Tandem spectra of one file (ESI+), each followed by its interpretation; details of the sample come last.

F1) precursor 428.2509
    200.104 100 [C8H14N3O3+]
    183.077 44 [C8H11N2O3+]
    116.071 37 [C5H10NO2+]
    166.051 17 [C8H8NO3+]
    172.108 17 [C7H14N3O2+]
    89.073 14
    229.155 14 [C11H21N2O3+ (C8H13N3O3 lost)]
    213.124 11 [C10H17N2O3+]
    155.080 10 [C5H9N5O+•]
    201.107 8
    313.185 6
    86.097 5 [C5H12N+]
    184.080 5
    84.046 4
    138.055 4
    197.125 3
Interpretation: C19H34N5O6+; most likely C19H33N5O6 as [M+H]+. No structure assigned. Retention time: 2.9 min.
Possible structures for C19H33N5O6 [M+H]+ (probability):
CC(C)CC(NC(=O)C(CCC(N)=O)NC(=O)C(C)N)C(=O)N1CCCC1C(=O)O (in silico) 0.06
CCC(C)C(NC(=O)C(CCC(N)=O)NC(=O)C(C)N)C(=O)N1CCCC1C(=O)O (in silico) 0.06
other 0.88

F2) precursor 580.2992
    203.103 100 [C8H15N2O4+]
    237.124 92 [C12H17N2O3+]
    265.119 84 [C13H17N2O4+]
    247.109 83 [C13H15N2O3+]
    136.077 79 [C8H10NO+]
    116.071 60 [C5H10NO2+]
    360.192 50 [C19H26N3O4+]
    192.102 37 [C11H14NO2+]
    465.236 36 [C22H33N4O7+ (C5H9NO2 lost)]
    201.124 34 [C9H17N2O3+]
    302.173 31
    86.098 30 [C5H12N+]
    230.082 22 [C13H12NO3+]
    187.146 22
    248.111 17
    284.161 15 [C13H22N3O4+]
    173.129 14 [C8H17N2O2+]
    447.224 14 [C22H31N4O6+ (C5H11NO3 lost)]
    204.106 13
    215.140 13 [C10H19N2O3+]
    266.122 13
    238.127 12
Interpretation: C27H42N5O9+; most likely C27H41N5O9 as [M+H]+. No structure assigned. Retention time: 3.4 min.
Possible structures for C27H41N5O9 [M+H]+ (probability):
CC(C)CC(NC(=O)C(NC(=O)C(N)Cc1ccc(O)cc1)C(C)O)C(=O)NC(CO)C(=O)N1CCCC1C(=O)O (in silico) 0.11
other 0.89

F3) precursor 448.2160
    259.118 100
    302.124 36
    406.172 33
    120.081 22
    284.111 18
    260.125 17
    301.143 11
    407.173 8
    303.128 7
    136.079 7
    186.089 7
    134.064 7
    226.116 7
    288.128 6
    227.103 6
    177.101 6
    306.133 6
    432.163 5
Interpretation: Not annotated. Retention time: 1.8 min.

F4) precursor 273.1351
    147.045 100 [C9H7O2+ (C5H10N4 lost)]
    213.103 29 [C13H13N2O+ (CH4N2O lost)]
    127.099 27
    119.050 25 [C8H7O+ (C6H10N4O lost)]
    148.047 11
    255.125 10 [C14H15N4O+ (H2O lost)]
    91.055 9 [C7H7+ (C7H10N4O2 lost)]
    110.072 9 [C5H8N3+ (C9H9NO2 lost)]
    186.092 8 [C12H12NO+ (C2H5N3O lost)]
    156.081 4 [C11H10N+ (C3H7N3O2 lost)]
Interpretation: C14H17N4O2+; most likely C14H16N4O2 as [M+H]+. No structure assigned. Likely class: Cinnamic acids and derivatives. Retention time: 1.5 min.

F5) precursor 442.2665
    228.135 100 [C10H18N3O3+]
    171.114 69 [C8H15N2O2+]
    143.118 32 [C7H15N2O+]
    299.209 22 [C14H27N4O3+ (C6H9NO3 lost)]
    116.070 21 [C5H10NO2+]
    129.103 20 [C6H13N2O+]
    200.141 15
    172.115 10
    229.134 7 [C14H17N2O+]
    72.082 7
    157.103 6
    215.138 6
    136.076 5 [C8H10NO+]
    70.068 5
    217.082 4 [C8H13N2O5+]
    327.199 4
    284.158 3
    223.112 3
    300.207 3
    86.097 3
Interpretation: C20H36N5O6+; most likely C20H35N5O6 as [M+H]+. No structure assigned. Retention time: 3.1 min.

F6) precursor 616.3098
    226.119 100 [C10H16N3O3+]
    616.309 84 [C29H42N7O8+ precursor]
    354.178 74 [C15H24N5O5+]
    501.246 67 [C24H33N6O6+ (C5H9NO2 lost)]
    373.188 47
    227.105 43 [C11H11N6+]
    217.134 36 [C13H17N2O+]
    245.129 36 [C14H17N2O2+]
    390.214 34
    355.176 33
    469.241 30 [C20H33N6O7+ (C9H9NO lost)]
    257.125 22 [C10H17N4O4+]
    502.249 21
    120.082 20 [C8H10N+]
    101.071 20 [C4H9N2O+]
    244.130 17
    473.252 16 [C23H33N6O5+ (C6H9NO3 lost)]
    452.215 16 [C20H30N5O7+ (C9H12N2O lost)]
    116.071 15 [C5H10NO2+]
    240.098 13 [C10H14N3O4+]
    198.123 11
    243.146 11 [C10H19N4O3+]
Interpretation: C29H42N7O8+; most likely C29H41N7O8 as [M+H]+. No structure assigned. Likely class: Polypeptides. Retention time: 3.2 min.
Possible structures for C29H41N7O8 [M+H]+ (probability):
NC(=O)CCC(NC(=O)C1CCCN1C(=O)C(N)Cc1ccccc1)C(=O)NC(CCC(N)=O)C(=O)N1CCCC1C(=O)O (in silico) 0.23
other 0.77

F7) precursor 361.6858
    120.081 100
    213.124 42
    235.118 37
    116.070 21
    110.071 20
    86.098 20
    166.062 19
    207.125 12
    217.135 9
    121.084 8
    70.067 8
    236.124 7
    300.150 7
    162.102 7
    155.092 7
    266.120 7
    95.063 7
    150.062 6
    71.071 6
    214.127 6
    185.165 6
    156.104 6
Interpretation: Unassigned. Retention time: 3.1 min.

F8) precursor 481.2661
    136.076 100 [C8H10NO+]
    185.165 39 [C10H21N2O+]
    269.112 25
    213.160 17 [C11H21N2O2+]
    86.098 16
    137.079 13
    235.143 8
    224.089 5
    72.084 4
    252.087 4 [C12H14NO5+]
    214.163 4
    186.167 4
    263.136 4
    236.146 3
Interpretation: C23H37N4O7+; most likely C23H36N4O7 as [M+H]+. No structure assigned. Likely class: Polypeptides. Retention time: 1.9 min.
Possible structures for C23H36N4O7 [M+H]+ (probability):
CC(C)CC(N)C(=O)NC(C(=O)NC(Cc1ccc(O)cc1)C(=O)NC(CO)C(=O)O)C(C)C 0.06
CCC(C)C(NC(=O)C(N)C(C)C)C(=O)NC(Cc1ccc(O)cc1)C(=O)NC(CO)C(=O)O (in silico) 0.03
CCC(C)C(N)C(=O)NC(C(=O)NC(Cc1ccc(O)cc1)C(=O)NC(CO)C(=O)O)C(C)C (in silico) 0.03
other 0.88

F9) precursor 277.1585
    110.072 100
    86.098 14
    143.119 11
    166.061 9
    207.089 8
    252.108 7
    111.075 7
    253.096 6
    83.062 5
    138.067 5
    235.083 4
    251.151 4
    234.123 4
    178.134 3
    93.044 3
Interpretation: Not annotated. Retention time: 2.0 min.

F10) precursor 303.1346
    239.118 100 [C15H15N2O+ (CH2O2 + H2O lost)]
    257.129 70 [C15H17N2O2+ (CH2O2 lost)]
    303.134 50 [C16H19N2O4+ precursor]
    94.067 44
    160.076 42 [C10H10NO+ (C6H9NO3 lost)]
    240.121 15
    285.123 14
    140.073 11
    95.069 9
    132.044 8 [C8H6NO+ (C8H13NO3 lost)]
    112.077 7 [C6H10NO+ (C10H9NO3 lost)]
    286.127 7
    131.001 5
    86.097 4 [C5H12N+]
Interpretation: Composition C16H19N2O4+; not identified further. Retention time: 1.8 min.

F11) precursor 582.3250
    226.119 100 [C10H16N3O3+]
    354.177 94 [C15H24N5O5+]
    582.326 68 [C26H44N7O8+ precursor]
    467.262 42 [C21H35N6O6+ (C5H9NO2 lost)]
    227.104 42 [C10H15N2O4+]
    469.241 40 [C20H33N6O7+ (C6H11NO lost)]
    339.206 27
    355.174 20 [C14H23N6O5+]
    183.150 18 [C10H19N2O+]
    257.125 18 [C10H17N4O4+]
    356.230 18
    211.143 18 [C9H17N5O+•]
    198.123 16
    116.072 14 [C5H10NO2+]
    244.130 13 [C10H18N3O4+]
    101.072 12 [C4H9N2O+]
    243.146 12 [C10H19N4O3+]
    452.215 12 [C20H30N5O7+ (C6H14N2O lost)]
    326.183 11
    470.244 11
    337.151 11 [C15H21N4O5+]
    468.264 10
Interpretation: C26H44N7O8+; most likely C26H43N7O8 as [M+H]+. No structure assigned. Likely class: Polypeptides. Retention time: 2.0 min.
Possible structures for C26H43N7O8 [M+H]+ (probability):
CCC(C)C(N)C(=O)N1CCCC1C(=O)NC(CCC(N)=O)C(=O)NC(CCC(N)=O)C(=O)N1CCCC1C(=O)O (in silico) 0.12
other 0.88

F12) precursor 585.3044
    213.124 100 [C10H17N2O3+]
    585.304 21 [C29H41N6O7+ precursor]
    373.189 17 [C19H25N4O4+]
    217.134 17 [C13H17N2O+]
    226.120 17 [C10H16N3O3+]
    245.128 14 [C14H17N2O2+]
    116.071 13 [C5H10NO2+]
    214.127 12
    355.176 10
    101.072 10 [C4H9N2O+]
    209.094 9
    323.171 8
    70.066 8
    120.082 7 [C8H10N+]
    181.098 6 [C9H13N2O2+]
    198.125 6 [C9H16N3O2+]
    374.189 5
    470.239 4
    84.045 3
    438.230 3
    324.159 3
    338.154 3
Interpretation: C29H41N6O7+; most likely C29H40N6O7 as [M+H]+. No structure assigned. Likely class: Polypeptides. Retention time: 3.6 min.
Possible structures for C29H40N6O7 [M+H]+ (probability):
NC(=O)CCC(NC(=O)C1CCCN1C(=O)C(N)Cc1ccccc1)C(=O)N1CCCC1C(=O)N1CCCC1C(=O)O (in silico) 0.23
other 0.77

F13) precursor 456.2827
    228.135 100 [C10H18N3O3+]
    211.109 33 [C10H15N2O3+]
    117.103 32 [C5H13N2O+]
    116.070 29 [C5H10NO2+]
    291.067 25
    86.098 19
    276.157 17
    229.145 15
    200.136 14
    194.082 13 [C10H12NO3+]
    263.070 13
    214.154 12
    72.083 11
    136.074 11
    454.206 9
    197.130 9 [C10H17N2O2+]
    183.117 9 [C14H15+]
    341.217 9
    120.083 8
    269.084 8
    159.091 8 [C10H11N2+]
    242.151 8 [C11H20N3O3+]
Interpretation: C21H38N5O6+; most likely C21H37N5O6 as [M+H]+. No structure assigned. Retention time: 3.5 min.
Possible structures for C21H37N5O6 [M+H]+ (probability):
CCC(C)C(NC(=O)C(CCC(N)=O)NC(=O)C(N)C(C)C)C(=O)N1CCCC1C(=O)O (in silico) 0.08
CC(C)CC(NC(=O)C(CCC(N)=O)NC(=O)C(N)C(C)C)C(=O)N1CCCC1C(=O)O (in silico) 0.05
other 0.87

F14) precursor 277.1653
    147.044 100 [C9H7O2+ coumaroyl acylium]
    148.047 14
    119.048 13 [C6H5N3+•]
    277.165 8 [C14H21N4O2+ precursor]
    260.133 4
    91.056 4
    131.124 4
Interpretation: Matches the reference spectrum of Coumaroyl agmatine. Formula C14H20N4O2, ion [M+H]+, structure NC(N)=NCCCCNC(=O)C=Cc1ccc(O)cc1. Belongs to Phenylpropanoids and polyketides > Cinnamic acids and derivatives. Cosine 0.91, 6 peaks. Retention time: 1.4 min.

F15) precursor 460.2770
    173.129 100 [C8H17N2O2+]
    147.077 77 [C5H11N2O3+]
    130.051 28 [C5H8NO3+]
    260.162 27 [C11H22N3O4+]
    201.124 27 [C9H17N2O3+]
    86.097 26 [C5H12N+]
    174.132 11
    128.107 8 [C7H14NO+]
    243.135 7 [C11H19N2O4+]
    148.079 4
    84.046 4
    261.165 3
Interpretation: C20H38N5O7+; most likely C20H37N5O7 as [M+H]+. No structure assigned. Retention time: 3.0 min.

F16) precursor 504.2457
    136.076 100 [C8H10NO+]
    208.109 91 [C10H14N3O2+]
    116.071 59 [C5H10NO2+]
    486.234 52 [C24H32N5O6+ (H2O lost)]
    181.098 42 [C9H13N2O2+]
    279.136 28 [C14H19N2O4+]
    180.113 24 [C9H14N3O+]
    372.156 22 [C19H22N3O5+ (C5H12N2O2 lost)]
    209.093 21 [C10H13N2O3+]
    487.236 19
    389.181 16
    233.128 16 [C11H15N5O+•]
    137.078 15
    213.123 12
    198.126 9
    119.049 8 [C8H7O+]
    70.068 7
    182.102 7
    326.149 7
    488.236 6
    371.172 6 [C19H23N4O4+ (C5H11NO3 lost)]
    101.070 5 [C4H9N2O+]
Interpretation: C24H34N5O7+; most likely C24H33N5O7 as [M+H]+. No structure assigned. Likely class: Polypeptides. Retention time: 2.2 min.
Possible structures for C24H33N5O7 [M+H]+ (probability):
NC(=O)CCC(N)C(=O)N1CCCC1C(=O)NC(Cc1ccc(O)cc1)C(=O)N1CCCC1C(=O)O (in silico) 0.21
other 0.79

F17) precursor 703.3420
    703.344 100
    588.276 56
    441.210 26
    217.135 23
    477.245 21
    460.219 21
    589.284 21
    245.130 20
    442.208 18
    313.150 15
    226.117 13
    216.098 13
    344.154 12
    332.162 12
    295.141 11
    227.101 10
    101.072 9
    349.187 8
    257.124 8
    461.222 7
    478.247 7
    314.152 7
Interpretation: Unknown. Retention time: 3.0 min.

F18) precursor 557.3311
    244.129 100 [C10H18N3O4+]
    147.077 27 [C5H11N2O3+]
    345.177 18 [C14H25N4O6+]
    185.165 18 [C10H21N2O+]
    213.162 17
    245.133 13
    130.051 6 [C5H8NO3+]
    199.108 5 [C9H15N2O3+]
    227.099 5 [C5H15N4O6+]
    201.121 4
    171.112 4
    540.323 3
    346.184 3
    214.154 3
Interpretation: C25H45N6O8+; most likely C25H44N6O8 as [M+H]+. No structure assigned. Retention time: 2.5 min.

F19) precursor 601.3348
    245.130 100 [C14H17N2O2+]
    486.272 96 [C25H36N5O5+ (C5H9NO2 lost)]
    339.205 81
    601.335 79 [C30H45N6O7+ precursor]
    217.134 79 [C13H17N2O+]
    227.104 69
    226.120 53 [C10H16N3O3+]
    244.131 50 [C10H18N3O4+]
    358.213 49 [C20H28N3O3+]
    340.203 42 [C20H26N3O2+]
    211.145 35 [C11H19N2O2+]
    120.081 31 [C8H10N+]
    487.274 31
    183.149 30 [C10H19N2O+]
    375.240 28
    242.151 27 [C11H20N3O3+]
    458.278 21 [C24H36N5O4+ (C6H9NO3 lost)]
    454.266 20 [C21H36N5O6+ (C9H9NO lost)]
    246.131 17
    86.099 16
    228.172 12 [C11H22N3O2+]
    437.239 12 [C21H33N4O6+ (C9H12N2O lost)]
Interpretation: C30H45N6O7+; most likely C30H44N6O7 as [M+H]+. No structure assigned. Likely class: Polypeptides. Retention time: 3.9 min.
Possible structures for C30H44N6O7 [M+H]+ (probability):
CC(C)CC(NC(=O)C1CCCN1C(=O)C(N)Cc1ccccc1)C(=O)NC(CCC(N)=O)C(=O)N1CCCC1C(=O)O (in silico) 0.13
other 0.87

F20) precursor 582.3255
    226.120 100 [C10H16N3O3+]
    582.324 73 [C26H44N7O8+ precursor]
    354.179 73 [C15H24N5O5+]
    467.259 59
    227.106 43 [C13H13N3O+•]
    211.144 30 [C11H19N2O2+]
    469.240 30 [C20H33N6O7+ (C6H11NO lost)]
    339.204 28 [C16H27N4O4+]
    101.071 23 [C4H9N2O+]
    244.130 20
    355.178 18 [C21H25NO4+•]
    183.149 18 [C10H19N2O+]
    257.126 18 [C12H19NO5+•]
    356.228 17
    321.192 16
    468.266 15
    439.267 15 [C20H35N6O5+ (C6H9NO3 lost)]
    452.214 14 [C20H30N5O7+ (C6H14N2O lost)]
    337.152 13 [C15H21N4O5+]
    243.145 13 [C8H17N7O2+•]
    116.071 13 [C5H10NO2+]
    240.099 12
Interpretation: C26H44N7O8+; most likely C26H43N7O8 as [M+H]+. No structure assigned. Likely class: Polypeptides. Retention time: 2.7 min.
Possible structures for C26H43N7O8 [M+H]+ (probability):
CCC(C)C(N)C(=O)N1CCCC1C(=O)NC(CCC(N)=O)C(=O)NC(CCC(N)=O)C(=O)N1CCCC1C(=O)O (in silico) 0.12
other 0.88

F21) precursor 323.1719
    177.055 100 [C10H9O3+ (C5H14N4O lost)]
    145.029 50 [C9H5O2+ (C6H18N4O2 lost)]
    178.058 11
    149.060 8 [C9H9O2+ (C6H14N4O2 lost)]
    117.034 7 [C8H5O+]
    323.172 6 [C15H23N4O4+ precursor]
    146.032 5
    147.124 4 [C5H15N4O+ (C10H8O3 lost)]
    129.114 3
Interpretation: C15H23N4O4+; most likely C15H22N4O4 as [M+H]+. No structure assigned. Likely class: Cinnamic acids and derivatives. Retention time: 2.4 min.
Possible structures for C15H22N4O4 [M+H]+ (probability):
COc1cc(C=CC(=O)NCCC(O)CNC(=N)N)ccc1O (in silico) 0.11
COc1cc(C=CC(=O)NCC(O)CCNC(=N)N)ccc1O (in silico) 0.03
other 0.86

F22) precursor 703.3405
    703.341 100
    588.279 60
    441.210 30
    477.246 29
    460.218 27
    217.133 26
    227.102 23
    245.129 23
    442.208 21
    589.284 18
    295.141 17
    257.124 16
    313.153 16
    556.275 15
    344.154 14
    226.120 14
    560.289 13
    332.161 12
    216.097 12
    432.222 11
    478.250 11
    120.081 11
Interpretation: Unassigned. Retention time: 3.0 min.

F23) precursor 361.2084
    159.113 100 [C7H15N2O2+]
    129.102 20 [C6H13N2O+]
    118.085 17
    175.109 12 [C7H15N2O3+ (C8H14N2O3 lost)]
    114.092 10 [C6H12NO+]
    160.117 9
    187.107 7
    130.106 4
    359.191 4
Interpretation: C15H29N4O6+; most likely C15H28N4O6 as [M+H]+. No structure assigned. Likely class: Polypeptides. Retention time: 1.4 min.
Possible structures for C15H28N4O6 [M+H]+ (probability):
CC(C)C(NC(=O)CNC(=O)C(NC(=O)C(N)CO)C(C)C)C(=O)O (in silico) 0.12
CC(C)C(NC(=O)C(N)CO)C(=O)NC(C(=O)NCC(=O)O)C(C)C (in silico) 0.03
other 0.85

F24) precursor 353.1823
    207.065 100 [C11H11O4+ (C5H14N4O lost)]
    175.040 76 [C10H7O3+ (C6H18N4O2 lost)]
    120.081 35 [C8H10N+]
    147.042 26 [C7H5N3O+•]
    116.071 20 [C5H10NO2+]
    119.050 19 [C8H7O+]
    208.069 15
    353.180 14 [C16H25N4O5+ precursor]
    136.078 13
    176.043 9
    226.119 8 [C10H16N3O3+ (C6H9NO2 lost)]
    147.124 8 [C5H15N4O+]
    84.045 8 [C4H6NO+]
    217.132 7
    227.105 7
    245.132 6
    179.071 6 [C10H11O3+ (C6H14N4O2 lost)]
    70.066 6 [C4H8N+]
    181.099 5
    314.150 5
    110.073 5
    157.038 5
Interpretation: C16H25N4O5+; most likely C16H24N4O5 as [M+H]+. No structure assigned. Likely class: Cinnamic acids and derivatives. Retention time: 3.0 min.
Possible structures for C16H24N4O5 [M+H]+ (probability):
COc1cc(C=CC(=O)NCCC(O)CN=C(N)N)cc(OC)c1O (in silico) 0.15
COc1cc(C=CC(=O)NCC(O)CCN=C(N)N)cc(OC)c1O (in silico) 0.03
other 0.82

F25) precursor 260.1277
    260.128 100 [C15H18NO3+ precursor]
    242.118 33 [C15H16NO2+ (H2O lost)]
    214.122 31 [C14H16NO+ (CH2O2 lost)]
    162.094 12
    131.003 11
    186.125 11
    200.072 11 [C12H10NO2+ (C3H8O lost)]
    163.097 9
    199.099 9 [C13H13NO+•]
    186.093 9
    243.121 9
    200.107 8 [C13H14NO+ (C2H4O2 lost)]
    215.124 5
    184.074 5
    197.118 5
    201.078 5 [C12H11NO2+•]
    225.117 5
    131.049 5 [C9H7O+ (C6H11NO2 lost)]
    196.113 5 [C14H14N+ (CH2O2 + H2O lost)]
    160.071 4
    149.012 4
Interpretation: C15H18NO3+; most likely C15H17NO3 as [M+H]+. No structure assigned. Retention time: 1.7 min.

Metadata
Source given for the study: food metagenome
Instrument: maXis
Study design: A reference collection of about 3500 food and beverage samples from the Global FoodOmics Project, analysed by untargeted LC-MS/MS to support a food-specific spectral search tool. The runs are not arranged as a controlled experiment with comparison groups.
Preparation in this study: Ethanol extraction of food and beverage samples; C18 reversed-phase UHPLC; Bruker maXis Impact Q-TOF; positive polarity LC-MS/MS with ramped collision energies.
Sample: method: C18 RP-UHPLC, Bruker maXis Impact Q-TOF, positive mode LC-MS/MS; material: food and beverage; extract: ethanol
Dataset: Global Foodomics dataset 3500
Tags: food
